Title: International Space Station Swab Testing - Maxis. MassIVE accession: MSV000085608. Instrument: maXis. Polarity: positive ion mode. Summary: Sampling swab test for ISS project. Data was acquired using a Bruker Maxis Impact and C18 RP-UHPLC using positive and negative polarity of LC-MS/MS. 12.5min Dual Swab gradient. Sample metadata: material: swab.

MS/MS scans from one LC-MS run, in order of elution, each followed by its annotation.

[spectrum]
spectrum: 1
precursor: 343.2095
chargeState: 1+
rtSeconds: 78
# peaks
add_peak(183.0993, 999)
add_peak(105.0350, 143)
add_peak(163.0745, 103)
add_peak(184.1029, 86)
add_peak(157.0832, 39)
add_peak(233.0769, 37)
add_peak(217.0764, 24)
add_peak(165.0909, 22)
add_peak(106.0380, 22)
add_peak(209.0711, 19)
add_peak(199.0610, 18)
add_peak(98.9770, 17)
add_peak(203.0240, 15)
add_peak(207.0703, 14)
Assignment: Ion formula C16H32NaO6+; adduct and structure open. Estimated probability 0.97.
Peak formulas, by exact mass: 105.0350 C7H5O+ | 183.0993 C8H16NaO3+

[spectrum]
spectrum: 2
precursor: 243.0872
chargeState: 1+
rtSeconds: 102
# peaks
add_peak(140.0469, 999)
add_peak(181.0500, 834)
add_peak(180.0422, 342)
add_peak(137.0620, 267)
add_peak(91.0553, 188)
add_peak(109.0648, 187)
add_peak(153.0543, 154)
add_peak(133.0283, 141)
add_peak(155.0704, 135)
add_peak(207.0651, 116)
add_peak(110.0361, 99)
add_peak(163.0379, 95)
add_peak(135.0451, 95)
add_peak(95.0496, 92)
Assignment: C11H15O6+; most likely C11H14O6 as [M+H]+. No structure assigned. Likely class: Organooxygen compounds. Estimated probability 0.96.
Possible structures for C11H14O6 [M+H]+ (probability): 2,3-dihydroxy-1-(4-hydroxy-3,5-dimethoxyphenyl)propan-1-one, COc1cc(C(=O)C(O)CO)cc(OC)c1O: 50% | 3,3-dihydroxy-1-(4-hydroxy-3,5-dimethoxyphenyl)propan-1-one, COc1cc(C(=O)CC(O)O)cc(OC)c1O: 6% | syringylglycerol, COc1cc(C(=O)OCCO)cc(OC)c1O: 3% | not listed: 41%
Peak formulas, by exact mass: 91.0553 C7H7+ | 95.0496 C6H7O+ | 109.0648 C7H9O+ | 133.0283 C8H5O2+ | 135.0451 C8H7O2+ | 137.0620 C8H9O2+ | 153.0543 C8H9O3+ | 155.0704 C8H11O3+ | 163.0379 C9H7O3+ | 181.0500 C9H9O4+ | 207.0651 C11H11O4+

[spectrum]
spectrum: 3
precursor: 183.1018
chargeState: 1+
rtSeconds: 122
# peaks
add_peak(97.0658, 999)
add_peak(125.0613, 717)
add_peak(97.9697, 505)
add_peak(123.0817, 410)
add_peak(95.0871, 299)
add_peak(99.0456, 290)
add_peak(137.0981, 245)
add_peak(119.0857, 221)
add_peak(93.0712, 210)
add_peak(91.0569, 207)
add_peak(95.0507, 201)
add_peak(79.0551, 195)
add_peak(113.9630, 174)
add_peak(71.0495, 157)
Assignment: Ion formula C10H15O3+; adduct and structure open. Estimated probability 0.99.
Peak formulas, by exact mass: 71.0495 C4H7O+ | 79.0551 C6H7+ | 93.0712 C7H9+ | 95.0507 C6H7O+ | 95.0871 C7H11+ | 97.0658 C6H9O+ | 99.0456 C5H7O2+ | 119.0857 C9H11+ | 123.0817 C8H11O+ | 125.0613 C7H9O2+ | 137.0981 C9H13O+

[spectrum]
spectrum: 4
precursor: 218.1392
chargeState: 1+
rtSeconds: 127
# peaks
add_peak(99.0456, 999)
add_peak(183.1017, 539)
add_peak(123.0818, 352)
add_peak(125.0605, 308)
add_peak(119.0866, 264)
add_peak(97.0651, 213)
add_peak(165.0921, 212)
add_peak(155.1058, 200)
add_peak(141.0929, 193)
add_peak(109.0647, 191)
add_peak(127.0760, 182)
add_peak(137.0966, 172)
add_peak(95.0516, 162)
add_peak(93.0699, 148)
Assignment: C10H20NO4+; most likely C10H16O4 as [M+NH4]+. No structure assigned. Estimated probability 0.94.
Possible structures for C10H16O4 [M+NH4]+ (probability): 6,9-dioxo-decanoic acid, CC(=O)CCC(=O)CCCCC(=O)O: 32% | 4-acetyl-4-hydroxyoctane-2,7-dione, CC(=O)CCC(O)(CC(C)=O)C(C)=O: 3% | not listed: 65%
Peak formulas, by exact mass: 93.0699 C7H9+ | 97.0651 C6H9O+ | 99.0456 C5H7O2+ | 109.0647 C7H9O+ | 119.0866 C9H11+ | 123.0818 C8H11O+ | 125.0605 C7H9O2+ | 127.0760 C7H11O2+ | 137.0966 C9H13O+ | 141.0929 C8H13O2+ | 155.1058 C9H15O2+ | 165.0921 C10H13O2+ | 183.1017 C10H15O3+

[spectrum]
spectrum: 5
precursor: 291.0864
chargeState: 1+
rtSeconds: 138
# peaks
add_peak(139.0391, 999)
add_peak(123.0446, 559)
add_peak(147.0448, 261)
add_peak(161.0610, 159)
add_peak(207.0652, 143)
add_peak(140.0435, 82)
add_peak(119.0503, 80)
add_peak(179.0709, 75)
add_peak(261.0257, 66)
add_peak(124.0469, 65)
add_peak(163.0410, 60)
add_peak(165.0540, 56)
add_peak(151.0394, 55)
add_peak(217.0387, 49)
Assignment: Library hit: epicatechin; C15H14O6; [M+H]+; Oc1cc(O)c2c(c1)OC(c1ccc(O)c(O)c1)C(O)C2. Alternative with the same formula: 3`,4,4`,5,7-Pentahydroxyflavan (Oc1cc(O)c2c(c1)OC(c1ccc(O)c(O)c1)CC2O). Belongs to Phenylpropanoids and polyketides > Flavonoids.
Peak formulas, by exact mass: 119.0503 C8H7O+ | 123.0446 C7H7O2+ | 139.0391 C7H7O3+ | 147.0448 C9H7O2+ | 151.0394 C8H7O3+ | 161.0610 C10H9O2+ | 163.0410 C9H7O3+ | 165.0540 C9H9O3+ | 179.0709 C10H11O3+ | 207.0652 C11H11O4+

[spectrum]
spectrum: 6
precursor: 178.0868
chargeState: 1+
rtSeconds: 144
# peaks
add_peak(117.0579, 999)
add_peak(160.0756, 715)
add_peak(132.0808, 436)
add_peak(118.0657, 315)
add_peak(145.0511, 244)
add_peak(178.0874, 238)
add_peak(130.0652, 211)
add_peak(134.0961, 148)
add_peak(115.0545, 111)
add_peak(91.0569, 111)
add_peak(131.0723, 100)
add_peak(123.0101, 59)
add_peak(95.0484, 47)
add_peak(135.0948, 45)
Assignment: C10H12NO2+; most likely C10H11NO2 as [M+H]+. No structure assigned. Estimated probability 0.96.
Possible structures for C10H11NO2 [M+H]+ (probability): 3-[2-(methylamino)phenyl]prop-2-enoic acid, CNc1ccccc1C=CC(=O)O: 33% | not listed: 67%
Peak formulas, by exact mass: 95.0484 C6H7O+ | 115.0545 C9H7+ | 118.0657 C8H8N+ | 130.0652 C9H8N+ | 132.0808 C9H10N+ | 134.0961 C9H12N+ | 160.0756 C10H10NO+ | 178.0874 precursor

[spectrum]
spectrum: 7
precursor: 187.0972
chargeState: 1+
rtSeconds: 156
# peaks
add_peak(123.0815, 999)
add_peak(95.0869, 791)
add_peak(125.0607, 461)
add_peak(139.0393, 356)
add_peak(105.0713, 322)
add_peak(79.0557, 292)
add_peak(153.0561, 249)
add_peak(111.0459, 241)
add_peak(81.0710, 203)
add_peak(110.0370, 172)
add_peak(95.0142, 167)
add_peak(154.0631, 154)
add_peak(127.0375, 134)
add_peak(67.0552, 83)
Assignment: C9H15O4+; most likely C9H14O4 as [M+H]+. No structure assigned. Estimated probability 0.80.
Peak formulas, by exact mass: 67.0552 C5H7+ | 79.0557 C6H7+ | 81.0710 C6H9+ | 95.0142 C5H3O2+ | 95.0869 C7H11+ | 105.0713 C8H9+ | 111.0459 C6H7O2+ | 123.0815 C8H11O+ | 125.0607 C7H9O2+ | 127.0375 C6H7O3+ | 139.0393 C7H7O3+ | 153.0561 C8H9O3+

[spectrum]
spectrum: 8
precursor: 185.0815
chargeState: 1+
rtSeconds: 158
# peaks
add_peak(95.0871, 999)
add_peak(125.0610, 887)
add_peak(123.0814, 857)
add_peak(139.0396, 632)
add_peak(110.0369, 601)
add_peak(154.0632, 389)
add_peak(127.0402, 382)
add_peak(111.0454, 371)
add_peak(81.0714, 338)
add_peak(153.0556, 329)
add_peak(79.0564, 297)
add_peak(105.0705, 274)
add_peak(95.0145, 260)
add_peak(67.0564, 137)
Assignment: C9H13O4+; most likely C9H12O4 as [M+H]+. No structure assigned. Estimated probability 0.99.
Possible structures for C9H12O4 [M+H]+ (probability): 3,4,5-Trimethoxyphenol, COc1cc(O)cc(OC)c1OC: 48% | 2,3,5-trimethoxyphenol, COc1cc(O)c(OC)c(OC)c1: 8% | 2,4,5-trimethoxyphenol, COc1cc(OC)c(OC)cc1O: 7% | 2,4,6-Trimethoxyphenol, COc1cc(OC)c(O)c(OC)c1: 7% | not listed: 30%
Peak formulas, by exact mass: 79.0564 C6H7+ | 81.0714 C6H9+ | 95.0145 C5H3O2+ | 95.0871 C7H11+ | 105.0705 C8H9+ | 111.0454 C6H7O2+ | 123.0814 C8H11O+ | 125.0610 C7H9O2+ | 127.0402 C6H7O3+ | 139.0396 C7H7O3+ | 153.0556 C8H9O3+

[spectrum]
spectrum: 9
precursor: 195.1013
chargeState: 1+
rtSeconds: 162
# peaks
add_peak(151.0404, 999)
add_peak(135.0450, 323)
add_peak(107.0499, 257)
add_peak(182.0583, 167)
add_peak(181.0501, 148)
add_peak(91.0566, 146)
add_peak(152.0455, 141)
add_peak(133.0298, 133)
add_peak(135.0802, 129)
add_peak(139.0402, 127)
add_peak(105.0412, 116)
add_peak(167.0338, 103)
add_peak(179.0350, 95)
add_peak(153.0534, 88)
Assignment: Ion formula C11H15O3+; adduct and structure open. Estimated probability 0.98.
Peak formulas, by exact mass: 107.0499 C7H7O+ | 133.0298 C8H5O2+ | 135.0450 C8H7O2+ | 135.0802 C9H11O+ | 139.0402 C7H7O3+ | 151.0404 C8H7O3+ | 153.0534 C8H9O3+

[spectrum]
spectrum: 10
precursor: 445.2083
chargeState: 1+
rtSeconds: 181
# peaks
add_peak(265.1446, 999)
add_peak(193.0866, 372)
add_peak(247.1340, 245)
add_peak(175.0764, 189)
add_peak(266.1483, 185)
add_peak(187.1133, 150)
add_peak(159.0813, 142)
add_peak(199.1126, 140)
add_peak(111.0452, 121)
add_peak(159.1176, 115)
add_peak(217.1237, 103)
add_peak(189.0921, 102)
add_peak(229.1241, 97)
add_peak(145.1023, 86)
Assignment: C21H32O10, [M+H]+, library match (level 2). SMILES CC(C=CC1(O)C2(C)COC1(C)CC(OC1OC(CO)C(O)C(O)C1O)C2)=CC(=O)O Stereochemistry is not determined. Belongs to Lipids and lipid-like molecules > Prenol lipids.
Peak formulas, by exact mass: 111.0452 C6H7O2+ | 145.1023 C11H13+ | 159.0813 C11H11O+ | 159.1176 C12H15+ | 175.0764 C11H11O2+ | 187.1133 C13H15O+ | 189.0921 C12H13O2+ | 193.0866 C11H13O3+ | 199.1126 C14H15O+ | 217.1237 C14H17O2+ | 229.1241 C15H17O2+ | 247.1340 C15H19O3+ | 265.1446 C15H21O4+

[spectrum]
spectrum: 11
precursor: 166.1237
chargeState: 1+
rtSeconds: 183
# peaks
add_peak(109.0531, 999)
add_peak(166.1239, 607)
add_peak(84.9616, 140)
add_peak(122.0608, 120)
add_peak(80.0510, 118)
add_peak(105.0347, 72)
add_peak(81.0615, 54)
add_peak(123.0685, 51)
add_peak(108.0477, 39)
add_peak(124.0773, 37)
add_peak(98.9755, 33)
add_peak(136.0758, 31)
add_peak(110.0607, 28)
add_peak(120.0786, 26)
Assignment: Ion formula C10H16NO+; adduct and structure open. Estimated probability 1.00.
Peak formulas, by exact mass: 80.0510 C5H6N+ | 122.0608 C7H8NO+ | 166.1239 precursor

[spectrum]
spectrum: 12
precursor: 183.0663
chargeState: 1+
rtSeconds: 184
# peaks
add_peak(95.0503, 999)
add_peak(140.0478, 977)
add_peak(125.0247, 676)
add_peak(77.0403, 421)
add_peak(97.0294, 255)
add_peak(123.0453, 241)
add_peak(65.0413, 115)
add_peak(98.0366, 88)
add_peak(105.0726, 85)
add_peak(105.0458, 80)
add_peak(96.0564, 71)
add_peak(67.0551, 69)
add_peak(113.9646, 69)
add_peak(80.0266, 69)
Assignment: Formula C9H10O4, ion [M+H]+. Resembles Syringaldehyde (COc1cc(C=O)cc(OC)c1O) but not peak for peak; possibly an isomer. Ambiguous: Methyl vanillate (COC(=O)c1ccc(O)c(OC)c1) fits too. (Benzenoids > Phenols).
Peak formulas, by exact mass: 67.0551 C5H7+ | 77.0403 C6H5+ | 95.0503 C6H7O+ | 97.0294 C5H5O2+ | 123.0453 C7H7O2+ | 125.0247 C6H5O3+

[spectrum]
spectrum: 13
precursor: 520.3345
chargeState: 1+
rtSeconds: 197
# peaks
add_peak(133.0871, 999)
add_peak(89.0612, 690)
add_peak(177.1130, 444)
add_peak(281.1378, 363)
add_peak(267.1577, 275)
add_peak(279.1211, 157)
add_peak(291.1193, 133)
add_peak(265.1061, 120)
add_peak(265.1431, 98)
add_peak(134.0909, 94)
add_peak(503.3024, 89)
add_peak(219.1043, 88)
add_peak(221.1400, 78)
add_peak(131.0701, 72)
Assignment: C22H46O12, seen as [M+NH4]+; assigned to undecaethylene glycol, OCCOCCOCCOCCOCCOCCOCCOCCOCCOCCOCCO. Likely class: Organooxygen compounds. Estimated probability 0.90.
Possible structures for C22H46O12 [M+NH4]+ (probability): undecaethylene glycol, OCCOCCOCCOCCOCCOCCOCCOCCOCCOCCOCCO: 90% | not listed: 10%
Peak formulas, by exact mass: 89.0612 C4H9O2+ (piece *CCOCCO) | 131.0701 C6H11O3+ | 133.0871 C6H13O3+ (piece *CCOCCOCCO) | 177.1130 C8H17O4+ (piece *CCOCCOCCOCCO) | 221.1400 C10H21O5+ (piece *CCOCCOCCOCCOCCO) | 265.1061 C14H17O5+ | 265.1431 C15H21O4+ | 267.1577 C15H23O4+ | 281.1378 C15H21O5+ | 503.3024 C22H47O12+

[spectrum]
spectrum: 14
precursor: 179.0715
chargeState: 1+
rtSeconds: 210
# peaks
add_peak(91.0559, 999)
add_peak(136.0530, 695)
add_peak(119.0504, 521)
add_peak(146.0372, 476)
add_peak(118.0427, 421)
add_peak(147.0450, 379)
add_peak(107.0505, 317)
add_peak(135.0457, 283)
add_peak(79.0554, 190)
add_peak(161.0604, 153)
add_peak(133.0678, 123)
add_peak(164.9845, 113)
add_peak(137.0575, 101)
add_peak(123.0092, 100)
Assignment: C10H11O3+; most likely C10H10O3 as [M+H]+. No structure assigned. Estimated probability 0.92.
Possible structures for C10H10O3 [M+H]+ (probability): Coniferyl aldehyde, COc1cc(C=CC=O)ccc1O: 14% | 3-(3-hydroxy-4-methoxyphenyl)prop-2-enal, COc1ccc(C=CC=O)cc1O: 14% | 3-(2-hydroxy-3-methoxyphenyl)prop-2-enal, COc1cccc(C=CC=O)c1O: 5% | 3-(3-hydroxy-2-methoxyphenyl)prop-2-enal, COc1c(O)cccc1C=CC=O: 4% | not listed: 63%
Peak formulas, by exact mass: 79.0554 C6H7+ | 91.0559 C7H7+ | 107.0505 C7H7O+ | 119.0504 C8H7O+ | 135.0457 C8H7O2+ | 147.0450 C9H7O2+ | 161.0604 C10H9O2+

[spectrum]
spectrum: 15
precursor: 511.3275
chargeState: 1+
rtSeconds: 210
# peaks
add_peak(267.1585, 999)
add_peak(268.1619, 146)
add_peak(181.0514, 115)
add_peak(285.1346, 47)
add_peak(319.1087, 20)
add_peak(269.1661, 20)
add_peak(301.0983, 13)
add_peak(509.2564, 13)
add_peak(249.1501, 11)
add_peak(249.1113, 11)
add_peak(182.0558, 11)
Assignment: Ion formula C26H48NaO8+; adduct and structure open. Estimated probability 0.98.
Peak formulas, by exact mass: 181.0514 C9H9O4+

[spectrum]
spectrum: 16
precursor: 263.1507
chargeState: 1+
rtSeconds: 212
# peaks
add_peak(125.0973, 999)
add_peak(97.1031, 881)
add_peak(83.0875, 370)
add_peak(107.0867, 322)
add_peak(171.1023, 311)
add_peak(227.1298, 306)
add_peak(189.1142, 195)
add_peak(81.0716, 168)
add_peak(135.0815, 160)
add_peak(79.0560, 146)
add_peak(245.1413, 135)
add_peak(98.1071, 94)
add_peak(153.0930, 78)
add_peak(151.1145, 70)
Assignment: Tentative: MG 9:1;O2 (C12H22O6, [M+H]+). Class: monoacylglycerol.
Peak formulas, by exact mass: 79.0560 C6H7+ | 81.0716 C6H9+ | 83.0875 C6H11+ | 97.1031 C7H13+ | 107.0867 C8H11+ | 125.0973 C8H13O+ | 135.0815 C9H11O+ | 153.0930 C9H13O2+ | 171.1023 C9H15O3+ | 189.1142 C9H17O4+ | 227.1298 C12H19O4+ | 245.1413 C12H21O5+

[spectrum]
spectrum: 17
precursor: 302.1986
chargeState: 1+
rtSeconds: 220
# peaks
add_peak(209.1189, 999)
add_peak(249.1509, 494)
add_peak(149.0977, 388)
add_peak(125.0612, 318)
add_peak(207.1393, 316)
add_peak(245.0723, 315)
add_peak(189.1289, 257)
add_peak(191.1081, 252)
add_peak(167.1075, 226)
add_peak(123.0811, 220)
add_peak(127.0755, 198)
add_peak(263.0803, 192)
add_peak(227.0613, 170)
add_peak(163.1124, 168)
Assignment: C15H28NO5+; most likely C15H24O5 as [M+NH4]+. No structure assigned. Estimated probability 0.96.
Peak formulas, by exact mass: 123.0811 C8H11O+ | 125.0612 C7H9O2+ | 127.0755 C7H11O2+ | 149.0977 C10H13O+ | 163.1124 C11H15O+ | 167.1075 C10H15O2+ | 189.1289 C13H17O+ | 191.1081 C12H15O2+ | 207.1393 C13H19O2+ | 209.1189 C12H17O3+ | 249.1509 C15H21O3+

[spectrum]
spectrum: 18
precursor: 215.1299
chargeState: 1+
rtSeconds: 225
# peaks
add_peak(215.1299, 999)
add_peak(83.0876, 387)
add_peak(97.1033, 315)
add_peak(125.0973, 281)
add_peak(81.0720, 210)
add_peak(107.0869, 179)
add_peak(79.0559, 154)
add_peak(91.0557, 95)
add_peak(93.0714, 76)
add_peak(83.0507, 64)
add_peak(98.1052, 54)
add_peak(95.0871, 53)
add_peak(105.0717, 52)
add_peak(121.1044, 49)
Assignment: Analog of Azelaic acid (O=C(O)CCCCCCCC(=O)O); mass difference +26.0157, +C2H2. Ion C11H19O4+, neutral C11H18O4. The link is tentative.
Peak formulas, by exact mass: 79.0559 C6H7+ | 81.0720 C6H9+ | 83.0507 C5H7O+ | 83.0876 C6H11+ | 91.0557 C7H7+ | 93.0714 C7H9+ | 95.0871 C7H11+ | 97.1033 C7H13+ | 105.0717 C8H9+ | 107.0869 C8H11+ | 125.0973 C8H13O+ | 215.1299 precursor

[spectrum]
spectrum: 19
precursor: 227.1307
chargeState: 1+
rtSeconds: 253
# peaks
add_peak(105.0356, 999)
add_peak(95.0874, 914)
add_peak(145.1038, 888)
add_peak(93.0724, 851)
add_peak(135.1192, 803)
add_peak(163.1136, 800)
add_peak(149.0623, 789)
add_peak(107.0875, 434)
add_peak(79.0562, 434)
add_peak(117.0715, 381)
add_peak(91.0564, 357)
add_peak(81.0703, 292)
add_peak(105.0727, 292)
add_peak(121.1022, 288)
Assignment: C12H19O4+; most likely C12H18O4 as [M+H]+. No structure assigned. Estimated probability 0.93.
Peak formulas, by exact mass: 79.0562 C6H7+ | 81.0703 C6H9+ | 91.0564 C7H7+ | 95.0874 C7H11+ | 105.0356 C7H5O+ | 107.0875 C8H11+ | 117.0715 C9H9+ | 121.1022 C9H13+ | 163.1136 C11H15O+

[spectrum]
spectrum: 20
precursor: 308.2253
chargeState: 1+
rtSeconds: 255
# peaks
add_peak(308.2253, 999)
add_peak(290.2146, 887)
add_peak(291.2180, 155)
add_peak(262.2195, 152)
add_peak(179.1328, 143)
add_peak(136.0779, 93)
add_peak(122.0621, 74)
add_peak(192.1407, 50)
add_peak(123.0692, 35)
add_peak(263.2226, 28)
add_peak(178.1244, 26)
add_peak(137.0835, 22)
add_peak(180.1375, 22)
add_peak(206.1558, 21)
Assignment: C18H30NO3+; most likely C18H29NO3 as [M+H]+. No structure assigned. Likely class: Pyridines and derivatives. Estimated probability 1.00.
Peak formulas, by exact mass: 122.0621 C7H8NO+ | 136.0779 C8H10NO+ | 192.1407 C12H18NO+ | 262.2195 C17H28NO+ | 290.2146 C18H28NO2+ | 308.2253 precursor

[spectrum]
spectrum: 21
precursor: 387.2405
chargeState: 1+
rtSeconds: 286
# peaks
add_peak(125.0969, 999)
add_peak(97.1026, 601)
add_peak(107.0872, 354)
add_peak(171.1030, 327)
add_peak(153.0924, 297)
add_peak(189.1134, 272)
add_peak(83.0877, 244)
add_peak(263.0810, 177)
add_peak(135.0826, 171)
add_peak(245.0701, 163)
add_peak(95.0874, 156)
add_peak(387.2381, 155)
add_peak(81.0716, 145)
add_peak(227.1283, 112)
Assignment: Ion formula C20H35O7+; adduct and structure open. Estimated probability 1.00.
Peak formulas, by exact mass: 81.0716 C6H9+ | 95.0874 C7H11+ | 97.1026 C7H13+ | 107.0872 C8H11+ | 125.0969 C8H13O+ | 135.0826 C9H11O+ | 153.0924 C9H13O2+ | 171.1030 C9H15O3+ | 189.1134 C9H17O4+ | 227.1283 C12H19O4+ | 387.2381 precursor

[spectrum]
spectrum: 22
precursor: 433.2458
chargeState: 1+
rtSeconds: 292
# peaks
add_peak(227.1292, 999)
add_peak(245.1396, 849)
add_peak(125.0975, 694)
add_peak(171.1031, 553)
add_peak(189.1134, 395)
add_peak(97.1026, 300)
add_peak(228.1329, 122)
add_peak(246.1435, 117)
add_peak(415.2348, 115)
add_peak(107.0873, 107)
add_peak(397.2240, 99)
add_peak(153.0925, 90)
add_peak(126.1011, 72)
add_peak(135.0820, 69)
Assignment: Tentative composition C21H37O9+.
Peak formulas, by exact mass: 97.1026 C7H13+ | 107.0873 C8H11+ | 125.0975 C8H13O+ | 135.0820 C9H11O+ | 153.0925 C9H13O2+ | 171.1031 C9H15O3+ | 189.1134 C9H17O4+ | 227.1292 C12H19O4+ | 245.1396 C12H21O5+ | 397.2240 C21H33O7+ | 415.2348 C21H35O8+

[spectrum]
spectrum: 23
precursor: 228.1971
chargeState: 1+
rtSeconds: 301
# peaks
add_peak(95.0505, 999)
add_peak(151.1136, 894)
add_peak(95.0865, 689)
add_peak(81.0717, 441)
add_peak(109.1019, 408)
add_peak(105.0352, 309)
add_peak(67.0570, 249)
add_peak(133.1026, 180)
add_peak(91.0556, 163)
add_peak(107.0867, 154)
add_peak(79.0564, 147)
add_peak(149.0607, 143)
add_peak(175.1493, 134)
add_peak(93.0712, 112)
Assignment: C13H26NO2+; most likely C13H22O2 as [M+NH4]+. No structure assigned. Estimated probability 0.91.
Peak formulas, by exact mass: 81.0717 C6H9+ | 91.0556 C7H7+ | 93.0712 C7H9+ | 95.0505 C6H7O+ | 95.0865 C7H11+ | 107.0867 C8H11+ | 109.1019 C8H13+ | 133.1026 C10H13+ | 151.1136 C10H15O+ | 175.1493 C13H19+

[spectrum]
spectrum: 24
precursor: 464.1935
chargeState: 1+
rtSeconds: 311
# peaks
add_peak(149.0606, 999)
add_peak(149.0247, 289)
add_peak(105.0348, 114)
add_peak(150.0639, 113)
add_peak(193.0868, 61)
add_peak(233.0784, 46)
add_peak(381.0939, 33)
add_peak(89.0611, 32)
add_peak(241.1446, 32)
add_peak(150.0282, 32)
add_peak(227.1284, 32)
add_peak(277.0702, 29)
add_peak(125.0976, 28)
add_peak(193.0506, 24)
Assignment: C23H30NO9+; most likely C23H26O9 as [M+NH4]+. No structure assigned. Likely class: Benzene and substituted derivatives. Estimated probability 0.96.
Possible structures for C23H26O9 [M+NH4]+ (probability): O=C(OCCOCCOC(=O)c1ccccc1C(=O)OCCOCCO)c1ccccc1 (in silico): 23% | not listed: 77%
Peak formulas, by exact mass: 105.0348 C7H5O+ | 149.0247 C8H5O3+ | 149.0606 C9H9O2+ | 193.0868 C11H13O3+

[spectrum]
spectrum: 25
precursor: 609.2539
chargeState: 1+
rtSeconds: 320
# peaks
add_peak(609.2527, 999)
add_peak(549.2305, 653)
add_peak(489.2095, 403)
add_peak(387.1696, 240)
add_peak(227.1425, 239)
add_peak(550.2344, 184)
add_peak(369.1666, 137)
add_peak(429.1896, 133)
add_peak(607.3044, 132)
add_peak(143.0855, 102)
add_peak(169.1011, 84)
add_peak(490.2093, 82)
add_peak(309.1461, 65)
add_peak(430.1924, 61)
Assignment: C28H42NaO13+; most likely C28H42O13 as [M+Na]+. No structure assigned. Estimated probability 0.94.
Peak formulas, by exact mass: 143.0855 C11H11+ | 369.1666 C20H26NaO5+ | 387.1696 C18H27O9+ | 429.1896 C22H30NaO7+ | 549.2305 C26H38NaO11+ | 609.2527 precursor

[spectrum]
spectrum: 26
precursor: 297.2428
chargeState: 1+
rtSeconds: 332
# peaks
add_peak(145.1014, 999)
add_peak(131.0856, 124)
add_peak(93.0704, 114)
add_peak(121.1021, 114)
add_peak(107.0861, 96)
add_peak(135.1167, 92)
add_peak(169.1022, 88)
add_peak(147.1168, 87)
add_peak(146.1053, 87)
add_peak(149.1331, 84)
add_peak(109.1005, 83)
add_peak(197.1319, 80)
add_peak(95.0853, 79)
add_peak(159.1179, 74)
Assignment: Ion formula C18H33O3+; adduct and structure open. Estimated probability 1.00.
Peak formulas, by exact mass: 93.0704 C7H9+ | 95.0853 C7H11+ | 107.0861 C8H11+ | 109.1005 C8H13+ | 121.1021 C9H13+ | 131.0856 C10H11+ | 135.1167 C10H15+ | 145.1014 C11H13+ | 147.1168 C11H15+ | 149.1331 C11H17+ | 159.1179 C12H15+

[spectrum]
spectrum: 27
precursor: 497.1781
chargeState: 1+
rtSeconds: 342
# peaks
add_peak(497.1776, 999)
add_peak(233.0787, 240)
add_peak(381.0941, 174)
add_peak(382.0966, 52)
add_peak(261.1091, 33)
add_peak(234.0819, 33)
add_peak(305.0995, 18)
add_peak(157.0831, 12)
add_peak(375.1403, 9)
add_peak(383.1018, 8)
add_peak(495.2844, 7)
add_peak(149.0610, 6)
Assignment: C25H30NaO9+; most likely C25H30O9 as [M+Na]+. No structure assigned. Likely class: Benzene and substituted derivatives. Estimated probability 0.92.
Peak formulas, by exact mass: 157.0831 C6H14NaO3+ | 233.0787 C11H14NaO4+ | 261.1091 C13H18NaO4+ | 381.0941 C19H18NaO7+ | 497.1776 precursor

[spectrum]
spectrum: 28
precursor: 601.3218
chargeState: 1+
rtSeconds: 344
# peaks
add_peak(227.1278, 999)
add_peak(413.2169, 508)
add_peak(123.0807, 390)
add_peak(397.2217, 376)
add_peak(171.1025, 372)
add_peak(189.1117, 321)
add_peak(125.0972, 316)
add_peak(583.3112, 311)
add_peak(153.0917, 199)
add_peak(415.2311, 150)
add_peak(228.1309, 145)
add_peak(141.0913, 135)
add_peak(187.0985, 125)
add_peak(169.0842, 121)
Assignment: C30H49O12+; most likely C30H48O12 as [M+H]+. No structure assigned. Estimated probability 0.91.
Peak formulas, by exact mass: 123.0807 C8H11O+ | 125.0972 C8H13O+ | 141.0913 C8H13O2+ | 153.0917 C9H13O2+ | 171.1025 C9H15O3+ | 187.0985 C9H15O4+ | 189.1117 C9H17O4+ | 227.1278 C12H19O4+ | 397.2217 C21H33O7+ | 413.2169 C21H33O8+ | 415.2311 C21H35O8+ | 583.3112 C30H47O11+

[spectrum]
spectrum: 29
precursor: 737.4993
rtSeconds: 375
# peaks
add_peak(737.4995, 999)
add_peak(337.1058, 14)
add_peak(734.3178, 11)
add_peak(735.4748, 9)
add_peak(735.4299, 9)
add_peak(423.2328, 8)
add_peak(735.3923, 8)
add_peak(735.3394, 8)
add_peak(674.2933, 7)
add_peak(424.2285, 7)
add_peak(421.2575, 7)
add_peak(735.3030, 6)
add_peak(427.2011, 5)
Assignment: No confident match or formula.

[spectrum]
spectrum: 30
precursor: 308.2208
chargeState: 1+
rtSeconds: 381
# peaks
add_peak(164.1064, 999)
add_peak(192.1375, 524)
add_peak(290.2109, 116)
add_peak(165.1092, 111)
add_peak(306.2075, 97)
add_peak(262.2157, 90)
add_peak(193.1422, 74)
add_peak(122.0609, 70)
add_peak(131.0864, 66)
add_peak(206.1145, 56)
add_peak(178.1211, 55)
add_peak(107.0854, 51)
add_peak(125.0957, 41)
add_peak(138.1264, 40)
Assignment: Ion formula C18H30NO3+; adduct and structure open. Estimated probability 1.00.
Peak formulas, by exact mass: 107.0854 C8H11+ | 122.0609 C7H8NO+ | 125.0957 C8H13O+ | 131.0864 C10H11+ | 138.1264 C9H16N+ | 164.1064 C10H14NO+ | 192.1375 C12H18NO+ | 262.2157 C17H28NO+ | 290.2109 C18H28NO2+
